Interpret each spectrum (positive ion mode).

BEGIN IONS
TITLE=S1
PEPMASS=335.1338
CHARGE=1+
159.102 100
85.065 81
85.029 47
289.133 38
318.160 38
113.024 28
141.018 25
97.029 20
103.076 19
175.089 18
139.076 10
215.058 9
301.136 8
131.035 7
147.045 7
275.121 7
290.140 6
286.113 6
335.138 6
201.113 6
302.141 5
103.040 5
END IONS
Ion formula C14H23O9+; adduct and structure open. Confidence 0.96. Retention 101 s.
Fragment ions: 201.113: C10H17O4+ (C4H6O5 lost) | 159.102: C8H15O3+ (C6H8O6 lost) | 147.045: C9H7O2+ (C5H16O7 lost) | 141.018: C6H5O4+ (C8H18O5 lost) | 139.076: C8H11O2+ (C6H12O7 lost) | 113.024: C5H5O3+ | 103.076: C5H11O2+ | 103.040: C4H7O3+ | 97.029: C5H5O2+ | 85.065: C5H9O+ | 85.029: C4H5O2+

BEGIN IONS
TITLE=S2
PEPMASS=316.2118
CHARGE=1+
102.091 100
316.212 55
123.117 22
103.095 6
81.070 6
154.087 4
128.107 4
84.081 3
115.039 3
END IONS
C16H30NO5+; most likely C16H29NO5 as [M+H]+. No structure assigned. Likely class: Fatty Acyls. Confidence 0.92. Retention 103 s.
Possible structures for C16H29NO5 [M+H]+ (probability): COC(=O)CCC(=O)OCCN1C(C)(C)CC(O)CC1(C)C, p=0.11 | CC1(C)CC(OC(=O)CCCC(=O)O)CC(C)(C)N1CCO (in silico), p=0.03 | COC(=O)CCC(=O)OC1CC(C)(C)N(CCO)C(C)(C)C1 (in silico), p=0.03 | something else, p=0.83
Fragment ions: 316.212: precursor | 123.117: C9H15+ (C7H15NO5 lost) | 102.091: C5H12NO+ | 81.070: C6H9+

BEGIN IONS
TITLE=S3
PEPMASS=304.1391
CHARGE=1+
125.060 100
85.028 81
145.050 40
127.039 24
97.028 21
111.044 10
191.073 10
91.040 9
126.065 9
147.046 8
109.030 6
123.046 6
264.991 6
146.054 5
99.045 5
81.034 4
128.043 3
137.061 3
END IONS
C13H22NO7+; most likely C13H18O7 as [M+NH4]+. No structure assigned. Likely class: Organooxygen compounds. Confidence 0.99. Retention 105 s.
Possible structures for C13H18O7 [M+NH4]+ (probability): Guaiacol-beta-glucoside, COc1ccccc1OC1OC(CO)C(O)C(O)C1O, p=0.31 | Methylarbutin, COc1ccc(OC2OC(CO)C(O)C(O)C2O)cc1, p=0.14 | 2-methoxy-6-(2-methoxyphenoxy)oxane-3,4,5-triol, COc1ccccc1OC1OC(OC)C(O)C(O)C1O, p=0.03 | something else, p=0.52
Fragment ions: 145.050: C6H9O4+ (C7H13NO3 lost) | 127.039: C6H7O3+ (C7H15NO4 lost) | 125.060: C7H9O2+ (C6H13NO5 lost) | 111.044: C6H7O2+ (C7H15NO5 lost) | 99.045: C5H7O2+ | 97.028: C5H5O2+ | 91.040: C3H7O3+ | 85.028: C4H5O2+ | 81.034: C5H5O+

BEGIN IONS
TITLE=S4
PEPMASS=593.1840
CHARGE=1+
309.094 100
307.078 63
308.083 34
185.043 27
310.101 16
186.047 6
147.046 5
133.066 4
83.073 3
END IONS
No annotation. Retention 106 s.

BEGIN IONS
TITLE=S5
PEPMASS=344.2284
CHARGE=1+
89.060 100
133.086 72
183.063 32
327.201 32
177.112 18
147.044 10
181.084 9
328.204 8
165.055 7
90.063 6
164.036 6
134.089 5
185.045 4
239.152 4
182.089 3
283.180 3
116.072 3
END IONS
[M+NH4]+ of C14H30O8: heptaethylene glycol, OCCOCCOCCOCCOCCOCCOCCO. Likely class: Organooxygen compounds. Confidence 0.93. Retention 106 s.
Possible structures for C14H30O8 [M+NH4]+ (probability): heptaethylene glycol, OCCOCCOCCOCCOCCOCCOCCO, p=0.93 | something else, p=0.07
Fragment ions: 327.201: C14H31O8+ (NH3 lost) | 177.112: C8H17O4+ (piece *CCOCCOCCOCCO) | 165.055: C9H9O3+ (C5H25NO5 lost) | 147.044: C9H7O2+ (C5H27NO6 lost) | 133.086: C6H13O3+ (piece *CCOCCOCCO) | 89.060: C4H9O2+ (piece *CCOCCO)

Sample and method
Sample origin: Zea mays with Bacillus subtilis
MS platform: Q-Exactive
Preparation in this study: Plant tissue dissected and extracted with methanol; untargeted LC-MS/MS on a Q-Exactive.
Extract: methanol
Material: corn plant tissue
Treatment: Bacillus subtilis inoculation
Study: Corn-Bacillus Interaction V
Accession: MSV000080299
